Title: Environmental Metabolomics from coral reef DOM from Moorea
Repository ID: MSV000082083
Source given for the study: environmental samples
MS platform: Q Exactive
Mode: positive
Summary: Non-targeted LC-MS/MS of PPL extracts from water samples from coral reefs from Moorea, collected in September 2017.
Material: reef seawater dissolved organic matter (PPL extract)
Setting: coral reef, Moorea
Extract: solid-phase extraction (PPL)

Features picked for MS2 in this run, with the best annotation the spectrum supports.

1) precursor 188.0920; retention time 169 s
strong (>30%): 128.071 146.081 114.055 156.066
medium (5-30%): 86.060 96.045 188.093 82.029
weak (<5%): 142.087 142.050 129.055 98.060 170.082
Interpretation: Ion formula C8H14NO4+; adduct and structure open. Confidence 1.00.
Annotated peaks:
- m/z 82.029 C4H4NO+
- m/z 86.060 C4H8NO+
- m/z 96.045 C5H6NO+ (loss of C3H8O3)
- m/z 114.055 C5H8NO2+ (loss of C3H6O2)
- m/z 128.071 C6H10NO2+ (loss of C2H4O2)
- m/z 142.087 C7H12NO2+ (loss of CH2O2)
- m/z 146.081 C6H12NO3+ (loss of C2H2O)
- m/z 156.066 C7H10NO3+ (loss of CH4O)
- m/z 188.093 C8H14NO4+ precursor

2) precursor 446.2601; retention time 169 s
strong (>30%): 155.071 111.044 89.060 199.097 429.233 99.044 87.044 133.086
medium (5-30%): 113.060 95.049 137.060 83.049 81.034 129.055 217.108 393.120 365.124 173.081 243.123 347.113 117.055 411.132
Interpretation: Likely formula C18H36O11 ([M+NH4]+, ion C18H40NO11+). Likely class: Organooxygen compounds. Confidence 0.99.
Annotated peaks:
- m/z 81.034 C5H5O+
- m/z 83.049 C5H7O+
- m/z 87.044 C4H7O2+
- m/z 89.060 C4H9O2+
- m/z 95.049 C6H7O+
- m/z 99.044 C5H7O2+
- m/z 111.044 C6H7O2+
- m/z 113.060 C6H9O2+
- m/z 117.055 C5H9O3+
- m/z 129.055 C6H9O3+
- m/z 133.086 C6H13O3+
- m/z 137.060 C8H9O2+
- m/z 155.071 C8H11O3+
- m/z 173.081 C8H13O4+
- m/z 199.097 C10H15O4+
- m/z 217.108 C10H17O5+
- m/z 243.123 C12H19O5+
- m/z 429.233 C18H37O11+ (loss of NH3)

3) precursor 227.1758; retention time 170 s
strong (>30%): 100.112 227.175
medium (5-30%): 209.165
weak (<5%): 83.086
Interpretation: Ion formula C12H23N2O2+; adduct and structure open. Confidence 1.00.
Annotated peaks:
- m/z 100.112 C6H14N+
- m/z 209.165 C12H21N2O+ (loss of H2O)
- m/z 227.175 C12H23N2O2+ precursor

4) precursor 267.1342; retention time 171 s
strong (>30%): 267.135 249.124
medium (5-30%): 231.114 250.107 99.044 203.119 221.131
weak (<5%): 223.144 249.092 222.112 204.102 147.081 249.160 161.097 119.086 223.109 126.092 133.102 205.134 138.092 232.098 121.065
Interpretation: Likely formula C13H18N2O4 ([M+H]+, ion C13H19N2O4+). Confidence 0.78.
Annotated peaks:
- m/z 99.044 C5H7O2+
- m/z 119.086 C9H11+
- m/z 147.081 C10H11O+
- m/z 161.097 C11H13O+
- m/z 204.102 C12H14NO2+ (loss of CH5NO2)
- m/z 223.144 C12H19N2O2+ (loss of CO2)
- m/z 231.114 C13H15N2O2+ (loss of 2 H2O)
- m/z 249.124 C13H17N2O3+ (loss of H2O)
- m/z 250.107 C13H16NO4+ (loss of NH3)
- m/z 267.135 C13H19N2O4+ precursor

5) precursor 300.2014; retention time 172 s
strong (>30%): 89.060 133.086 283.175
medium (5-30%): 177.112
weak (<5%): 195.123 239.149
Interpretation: [M+NH4]+ of C12H26O7: Hexaethylene glycol, OCCOCCOCCOCCOCCOCCO. Likely class: Organooxygen compounds. Confidence 0.95.
Annotated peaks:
- m/z 89.060 C4H9O2+ (piece *CCOCCO)
- m/z 133.086 C6H13O3+ (piece *CCOCCOCCO)
- m/z 195.123 C8H19O5+ (piece *OCCOCCOCCOCCO)
- m/z 283.175 C12H27O7+ (loss of NH3)
Ranked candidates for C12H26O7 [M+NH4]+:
- Hexaethylene glycol, OCCOCCOCCOCCOCCOCCO, p=95%
- something else, p=5%

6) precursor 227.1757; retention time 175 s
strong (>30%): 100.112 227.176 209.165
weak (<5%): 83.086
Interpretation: Ion formula C12H23N2O2+; adduct and structure open. Confidence 1.00.
Annotated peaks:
- m/z 100.112 C6H14N+
- m/z 209.165 C12H21N2O+ (loss of H2O)
- m/z 227.176 C12H23N2O2+ precursor

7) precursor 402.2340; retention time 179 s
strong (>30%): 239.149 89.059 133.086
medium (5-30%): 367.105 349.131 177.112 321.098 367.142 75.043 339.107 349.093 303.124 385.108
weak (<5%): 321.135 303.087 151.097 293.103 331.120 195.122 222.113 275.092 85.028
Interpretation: Likely formula C16H32O10 ([M+NH4]+, ion C16H36NO10+). Likely class: Organooxygen compounds. Confidence 0.97.
Annotated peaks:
- m/z 75.043 C3H7O2+
- m/z 89.059 C4H9O2+
- m/z 133.086 C6H13O3+
- m/z 151.097 C6H15O4+
- m/z 177.112 C8H17O4+
- m/z 239.149 C10H23O6+

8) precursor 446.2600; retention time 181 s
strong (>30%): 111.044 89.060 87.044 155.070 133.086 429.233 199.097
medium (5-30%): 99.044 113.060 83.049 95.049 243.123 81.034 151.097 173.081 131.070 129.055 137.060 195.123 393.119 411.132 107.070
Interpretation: Likely formula C18H36O11 ([M+NH4]+, ion C18H40NO11+). Likely class: Organooxygen compounds. Confidence 0.99.
Annotated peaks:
- m/z 81.034 C5H5O+
- m/z 83.049 C5H7O+
- m/z 87.044 C4H7O2+
- m/z 89.060 C4H9O2+
- m/z 95.049 C6H7O+
- m/z 99.044 C5H7O2+
- m/z 107.070 C4H11O3+
- m/z 111.044 C6H7O2+
- m/z 113.060 C6H9O2+
- m/z 129.055 C6H9O3+
- m/z 131.070 C6H11O3+
- m/z 133.086 C6H13O3+
- m/z 137.060 C8H9O2+
- m/z 151.097 C6H15O4+
- m/z 155.070 C8H11O3+
- m/z 173.081 C8H13O4+
- m/z 195.123 C8H19O5+
- m/z 199.097 C10H15O4+
- m/z 243.123 C12H19O5+
- m/z 429.233 C18H37O11+ (loss of NH3)

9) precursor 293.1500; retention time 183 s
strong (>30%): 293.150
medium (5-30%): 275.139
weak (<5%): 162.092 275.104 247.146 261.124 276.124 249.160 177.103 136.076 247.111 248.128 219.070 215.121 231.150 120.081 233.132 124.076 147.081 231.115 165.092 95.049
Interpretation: Ion formula C15H21N2O4+; adduct and structure open. Confidence 1.00.
Annotated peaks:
- m/z 95.049 C6H7O+
- m/z 120.081 C8H10N+
- m/z 124.076 C7H10NO+
- m/z 136.076 C8H10NO+
- m/z 147.081 C10H11O+
- m/z 162.092 C10H12NO+
- m/z 165.092 C10H13O2+
- m/z 177.103 C10H13N2O+
- m/z 231.150 C14H19N2O+ (loss of CH2O3)
- m/z 248.128 C14H18NO3+ (loss of CH3NO)
- m/z 249.160 C14H21N2O2+ (loss of CO2)
- m/z 261.124 C14H17N2O3+ (loss of CH4O)
- m/z 275.139 C15H19N2O3+ (loss of H2O)
- m/z 276.124 C15H18NO4+ (loss of NH3)
- m/z 293.150 C15H21N2O4+ precursor

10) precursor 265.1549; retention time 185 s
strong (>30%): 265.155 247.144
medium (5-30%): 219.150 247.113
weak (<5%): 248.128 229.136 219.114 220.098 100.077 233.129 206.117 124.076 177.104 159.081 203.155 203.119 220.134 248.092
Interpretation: Ion formula C14H21N2O3+; adduct and structure open. Confidence 1.00.
Annotated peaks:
- m/z 219.150 C13H19N2O+ (loss of CH2O2)
- m/z 247.144 C14H19N2O2+ (loss of H2O)
- m/z 248.128 C14H18NO3+ (loss of NH3)
- m/z 265.155 C14H21N2O3+ precursor

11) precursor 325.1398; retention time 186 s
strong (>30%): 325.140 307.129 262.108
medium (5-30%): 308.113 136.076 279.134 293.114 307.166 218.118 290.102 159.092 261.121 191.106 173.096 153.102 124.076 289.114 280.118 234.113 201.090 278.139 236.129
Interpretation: Ion formula C15H21N2O6+; adduct and structure open. Confidence 0.99.
Annotated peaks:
- m/z 124.076 C7H10NO+
- m/z 136.076 C8H10NO+
- m/z 153.102 C8H13N2O+
- m/z 159.092 C10H11N2+
- m/z 173.096 C12H13O+
- m/z 191.106 C12H15O2+
- m/z 218.118 C13H16NO2+
- m/z 234.113 C13H16NO3+ (loss of C2H5NO3)
- m/z 236.129 C13H18NO3+ (loss of C2H3NO3)
- m/z 262.108 C14H16NO4+ (loss of CH5NO2)
- m/z 279.134 C14H19N2O4+ (loss of CH2O2)
- m/z 280.118 C14H18NO5+ (loss of CH3NO)
- m/z 290.102 C15H16NO5+ (loss of H2O + NH3)
- m/z 293.114 C14H17N2O5+ (loss of CH4O)
- m/z 307.129 C15H19N2O5+ (loss of H2O)
- m/z 308.113 C15H18NO6+ (loss of NH3)
- m/z 325.140 C15H21N2O6+ precursor

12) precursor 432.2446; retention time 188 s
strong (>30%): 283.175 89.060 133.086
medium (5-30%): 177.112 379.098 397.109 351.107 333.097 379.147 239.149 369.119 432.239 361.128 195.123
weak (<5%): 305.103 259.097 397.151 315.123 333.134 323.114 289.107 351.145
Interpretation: Likely formula C17H34O11 ([M+NH4]+, ion C17H38NO11+). Confidence 0.95.
Annotated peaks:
- m/z 89.060 C4H9O2+
- m/z 133.086 C6H13O3+
- m/z 177.112 C8H17O4+
- m/z 195.123 C8H19O5+
- m/z 239.149 C10H23O6+
- m/z 283.175 C12H27O7+
- m/z 432.239 C17H38NO11+ precursor

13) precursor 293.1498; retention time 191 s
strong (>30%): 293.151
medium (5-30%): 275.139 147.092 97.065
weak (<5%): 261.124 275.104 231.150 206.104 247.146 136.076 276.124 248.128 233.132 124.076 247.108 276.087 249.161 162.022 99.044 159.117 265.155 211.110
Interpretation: Ion formula C15H21N2O4+; adduct and structure open. Confidence 0.99.
Annotated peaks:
- m/z 97.065 C6H9O+
- m/z 99.044 C5H7O2+
- m/z 124.076 C7H10NO+
- m/z 136.076 C8H10NO+
- m/z 147.092 C9H11N2+
- m/z 159.117 C12H15+
- m/z 231.150 C14H19N2O+ (loss of CH2O3)
- m/z 247.108 C13H15N2O3+ (loss of C2H6O)
- m/z 248.128 C14H18NO3+ (loss of CH3NO)
- m/z 249.161 C14H21N2O2+ (loss of CO2)
- m/z 261.124 C14H17N2O3+ (loss of CH4O)
- m/z 265.155 C14H21N2O3+ (loss of CO)
- m/z 275.139 C15H19N2O3+ (loss of H2O)
- m/z 276.124 C15H18NO4+ (loss of NH3)
- m/z 293.151 C15H21N2O4+ precursor

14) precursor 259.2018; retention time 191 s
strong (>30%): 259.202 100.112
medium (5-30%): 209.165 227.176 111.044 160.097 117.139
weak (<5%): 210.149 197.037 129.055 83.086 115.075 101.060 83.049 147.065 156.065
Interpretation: Likely formula C13H26N2O3 ([M+H]+, ion C13H27N2O3+). Likely class: Fatty Acyls. Confidence 0.97.
Annotated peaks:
- m/z 83.086 C6H11+
- m/z 100.112 C6H14N+
- m/z 111.044 C6H7O2+
- m/z 117.139 C6H17N2+
- m/z 129.055 C6H9O3+
- m/z 160.097 C7H14NO3+ (loss of C6H13N)
- m/z 209.165 C12H21N2O+ (loss of CH6O2)
- m/z 210.149 C12H20NO2+ (loss of CH7NO)
- m/z 227.176 C12H23N2O2+ (loss of CH4O)
- m/z 259.202 C13H27N2O3+ precursor
Ranked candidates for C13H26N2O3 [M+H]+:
- methyl 6-(6-aminohexylamino)-6-oxohexanoate, COC(=O)CCCCC(=O)NCCCCCCN, p=45%
- 7-(6-aminohexylamino)-7-oxoheptanoic acid, NCCCCCCNC(=O)CCCCCC(=O)O, p=18%
- something else, p=37%

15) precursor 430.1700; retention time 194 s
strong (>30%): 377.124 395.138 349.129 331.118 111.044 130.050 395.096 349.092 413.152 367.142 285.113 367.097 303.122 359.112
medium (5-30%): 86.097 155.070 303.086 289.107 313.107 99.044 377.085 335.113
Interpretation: Ion formula C19H28NO10+; adduct and structure open. Confidence 1.00.
Annotated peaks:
- m/z 99.044 C5H7O2+
- m/z 111.044 C6H7O2+
- m/z 155.070 C8H11O3+
- m/z 285.113 C17H17O4+
- m/z 289.107 C16H17O5+
- m/z 303.086 C16H15O6+
- m/z 303.122 C17H19O5+
- m/z 313.107 C18H17O5+
- m/z 331.118 C18H19O6+ (loss of CH9NO4)
- m/z 335.113 C17H19O7+ (loss of C2H9NO3)
- m/z 349.092 C17H17O8+ (loss of C2H11NO2)
- m/z 349.129 C18H21O7+ (loss of CH7NO3)
- m/z 359.112 C19H19O7+ (loss of H9NO3)
- m/z 377.124 C19H21O8+ (loss of 2 H2O + NH3)

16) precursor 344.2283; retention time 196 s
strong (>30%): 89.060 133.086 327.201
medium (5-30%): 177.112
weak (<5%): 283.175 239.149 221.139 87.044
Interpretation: [M+NH4]+ of C14H30O8: heptaethylene glycol, OCCOCCOCCOCCOCCOCCOCCO. Likely class: Organooxygen compounds. Confidence 0.96.
Annotated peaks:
- m/z 89.060 C4H9O2+ (piece *CCOCCO)
- m/z 133.086 C6H13O3+ (piece *CCOCCOCCO)
- m/z 177.112 C8H17O4+ (piece *CCOCCOCCOCCO)
- m/z 327.201 C14H31O8+ (loss of NH3)
Ranked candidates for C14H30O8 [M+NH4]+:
- heptaethylene glycol, OCCOCCOCCOCCOCCOCCOCCO, p=96%
- something else, p=4%

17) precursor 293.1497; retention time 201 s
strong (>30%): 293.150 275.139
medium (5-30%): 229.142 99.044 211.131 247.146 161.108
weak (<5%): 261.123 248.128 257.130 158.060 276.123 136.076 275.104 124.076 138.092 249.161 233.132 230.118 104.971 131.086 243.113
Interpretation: Ion formula C15H21N2O4+; adduct and structure open. Confidence 1.00.
Annotated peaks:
- m/z 99.044 C5H7O2+
- m/z 124.076 C7H10NO+
- m/z 136.076 C8H10NO+
- m/z 138.092 C8H12NO+
- m/z 158.060 C10H8NO+
- m/z 161.108 C10H13N2+
- m/z 230.118 C14H16NO2+ (loss of CH5NO2)
- m/z 248.128 C14H18NO3+ (loss of CH3NO)
- m/z 249.161 C14H21N2O2+ (loss of CO2)
- m/z 261.123 C14H17N2O3+ (loss of CH4O)
- m/z 275.139 C15H19N2O3+ (loss of H2O)
- m/z 276.123 C15H18NO4+ (loss of NH3)
- m/z 293.150 C15H21N2O4+ precursor

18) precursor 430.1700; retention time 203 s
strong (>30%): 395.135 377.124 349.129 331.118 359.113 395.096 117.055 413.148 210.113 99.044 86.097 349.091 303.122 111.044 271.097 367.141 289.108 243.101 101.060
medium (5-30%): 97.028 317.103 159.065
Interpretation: Ion formula C19H28NO10+; adduct and structure open. Confidence 1.00.
Annotated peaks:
- m/z 97.028 C5H5O2+
- m/z 99.044 C5H7O2+
- m/z 101.060 C5H9O2+
- m/z 111.044 C6H7O2+
- m/z 117.055 C5H9O3+
- m/z 159.065 C7H11O4+
- m/z 210.113 C11H16NO3+
- m/z 271.097 C16H15O4+
- m/z 289.108 C16H17O5+
- m/z 303.122 C17H19O5+
- m/z 317.103 C17H17O6+
- m/z 331.118 C18H19O6+ (loss of CH9NO4)
- m/z 349.091 C17H17O8+ (loss of C2H11NO2)
- m/z 349.129 C18H21O7+ (loss of CH7NO3)
- m/z 359.113 C19H19O7+ (loss of H9NO3)
- m/z 377.124 C19H21O8+ (loss of 2 H2O + NH3)
- m/z 395.135 C19H23O9+ (loss of H2O + NH3)

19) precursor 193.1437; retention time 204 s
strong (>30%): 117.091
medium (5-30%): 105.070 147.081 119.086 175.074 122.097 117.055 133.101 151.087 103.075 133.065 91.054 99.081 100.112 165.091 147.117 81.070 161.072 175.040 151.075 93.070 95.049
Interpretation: Likely formula C9H20O4 ([M+H]+, ion C9H21O4+). Confidence 0.94.
Annotated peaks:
- m/z 81.070 C6H9+
- m/z 91.054 C7H7+
- m/z 93.070 C7H9+
- m/z 95.049 C6H7O+ (loss of C3H14O3)
- m/z 99.081 C6H11O+ (loss of C3H10O3)
- m/z 103.075 C5H11O2+ (loss of C4H10O2)
- m/z 105.070 C8H9+ (loss of CH12O4)
- m/z 117.091 C6H13O2+ (loss of C3H8O2)

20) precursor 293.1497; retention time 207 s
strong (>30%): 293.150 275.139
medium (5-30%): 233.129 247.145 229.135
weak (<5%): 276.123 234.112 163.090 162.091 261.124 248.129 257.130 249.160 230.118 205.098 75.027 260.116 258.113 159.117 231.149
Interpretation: Ion formula C15H21N2O4+; adduct and structure open. Confidence 1.00.
Annotated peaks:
- m/z 162.091 C10H12NO+
- m/z 229.135 C14H17N2O+ (loss of CH2O2 + H2O)
- m/z 233.129 C13H17N2O2+ (loss of C2H4O2)
- m/z 234.112 C13H16NO3+ (loss of C2H5NO)
- m/z 247.145 C14H19N2O2+ (loss of CH2O2)
- m/z 248.129 C14H18NO3+ (loss of CH3NO)
- m/z 261.124 C14H17N2O3+ (loss of CH4O)
- m/z 275.139 C15H19N2O3+ (loss of H2O)
- m/z 276.123 C15H18NO4+ (loss of NH3)
- m/z 293.150 C15H21N2O4+ precursor

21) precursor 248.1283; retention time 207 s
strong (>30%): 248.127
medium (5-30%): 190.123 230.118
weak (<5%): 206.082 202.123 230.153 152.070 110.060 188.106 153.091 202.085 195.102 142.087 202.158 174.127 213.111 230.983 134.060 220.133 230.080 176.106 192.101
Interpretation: Ion formula C14H18NO3+; adduct and structure open. Confidence 0.98.
Annotated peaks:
- m/z 110.060 C6H8NO+
- m/z 134.060 C8H8NO+
- m/z 142.087 C7H12NO2+
- m/z 152.070 C8H10NO2+ (loss of C6H8O)
- m/z 153.091 C9H13O2+ (loss of C5H5NO)
- m/z 174.127 C12H16N+ (loss of C2H2O3)
- m/z 176.106 C11H14NO+ (loss of C3H4O2)
- m/z 190.123 C12H16NO+ (loss of C2H2O2)
- m/z 195.102 C11H15O3+ (loss of C3H3N)
- m/z 202.123 C13H16NO+ (loss of CH2O2)
- m/z 206.082 C11H12NO3+ (loss of C3H6)
- m/z 220.133 C13H18NO2+ (loss of CO)
- m/z 230.118 C14H16NO2+ (loss of H2O)
- m/z 248.127 C14H18NO3+ precursor
Ranked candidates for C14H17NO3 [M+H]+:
- O=C1CC2CCCCC23C2=CC(O)OC2=CCN13, p=16%
- something else, p=84%

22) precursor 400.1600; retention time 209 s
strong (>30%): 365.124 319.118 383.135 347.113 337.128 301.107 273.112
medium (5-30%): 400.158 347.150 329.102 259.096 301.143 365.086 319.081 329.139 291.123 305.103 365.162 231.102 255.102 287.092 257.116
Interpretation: Likely formula C18H22O9 ([M+NH4]+, ion C18H26NO9+). Confidence 0.97.
Annotated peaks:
- m/z 231.102 C14H15O3+
- m/z 255.102 C16H15O3+
- m/z 259.096 C15H15O4+
- m/z 273.112 C16H17O4+
- m/z 287.092 C16H15O5+
- m/z 291.123 C16H19O5+
- m/z 301.107 C17H17O5+ (loss of CH9NO4)
- m/z 305.103 C16H17O6+ (loss of C2H9NO3)
- m/z 319.081 C16H15O7+ (loss of C2H11NO2)
- m/z 319.118 C17H19O6+ (loss of CH7NO3)
- m/z 329.102 C18H17O6+ (loss of H9NO3)
- m/z 337.128 C17H21O7+ (loss of CH5NO2)
- m/z 347.113 C18H19O7+ (loss of 2 H2O + NH3)
- m/z 365.124 C18H21O8+ (loss of H2O + NH3)
- m/z 383.135 C18H23O9+ (loss of NH3)
- m/z 400.158 C18H26NO9+ precursor

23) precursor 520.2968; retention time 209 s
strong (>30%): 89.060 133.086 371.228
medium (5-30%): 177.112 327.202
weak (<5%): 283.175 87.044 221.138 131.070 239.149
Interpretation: Likely formula C21H42O13 ([M+NH4]+, ion C21H46NO13+). Likely class: Organooxygen compounds. Confidence 0.93.
Annotated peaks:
- m/z 87.044 C4H7O2+
- m/z 89.060 C4H9O2+
- m/z 133.086 C6H13O3+
- m/z 177.112 C8H17O4+
- m/z 283.175 C12H27O7+
- m/z 327.202 C14H31O8+
- m/z 371.228 C16H35O9+
Ranked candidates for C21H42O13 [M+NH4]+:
- OCCOCCOCCOCCOCCOCCOCCOCCOC1OCC(O)C(O)C1O (in silico), p=10%
- OCCOCCOCCOCCOCCOCCOCCOCCOC1OC(CO)C(O)C1O (in silico), p=5%
- something else, p=85%

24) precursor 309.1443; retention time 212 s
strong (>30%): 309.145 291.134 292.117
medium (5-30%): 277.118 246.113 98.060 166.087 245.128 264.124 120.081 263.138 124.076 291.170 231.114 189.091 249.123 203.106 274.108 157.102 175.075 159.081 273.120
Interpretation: Ion formula C15H21N2O5+; adduct and structure open. Confidence 0.99.
Annotated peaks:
- m/z 98.060 C5H8NO+
- m/z 120.081 C8H10N+
- m/z 124.076 C7H10NO+
- m/z 157.102 C12H13+
- m/z 159.081 C11H11O+
- m/z 166.087 C9H12NO2+
- m/z 175.075 C11H11O2+
- m/z 189.091 C12H13O2+
- m/z 231.114 C13H15N2O2+ (loss of C2H6O3)
- m/z 246.113 C14H16NO3+ (loss of CH5NO2)
- m/z 264.124 C14H18NO4+ (loss of CH3NO)
- m/z 274.108 C15H16NO4+ (loss of H2O + NH3)
- m/z 277.118 C14H17N2O4+ (loss of CH4O)
- m/z 291.134 C15H19N2O4+ (loss of H2O)
- m/z 292.117 C15H18NO5+ (loss of NH3)
- m/z 309.145 C15H21N2O5+ precursor

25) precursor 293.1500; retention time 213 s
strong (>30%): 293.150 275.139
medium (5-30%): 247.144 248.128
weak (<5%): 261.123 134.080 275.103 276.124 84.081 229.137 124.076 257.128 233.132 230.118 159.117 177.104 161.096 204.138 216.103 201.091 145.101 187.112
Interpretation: Ion formula C15H21N2O4+; adduct and structure open. Confidence 1.00.
Annotated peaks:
- m/z 84.081 C5H10N+
- m/z 124.076 C7H10NO+
- m/z 159.117 C12H15+
- m/z 230.118 C14H16NO2+ (loss of CH5NO2)
- m/z 247.144 C14H19N2O2+ (loss of CH2O2)
- m/z 248.128 C14H18NO3+ (loss of CH3NO)
- m/z 257.128 C15H17N2O2+ (loss of 2 H2O)
- m/z 261.123 C14H17N2O3+ (loss of CH4O)
- m/z 275.139 C15H19N2O3+ (loss of H2O)
- m/z 276.124 C15H18NO4+ (loss of NH3)
- m/z 293.150 C15H21N2O4+ precursor
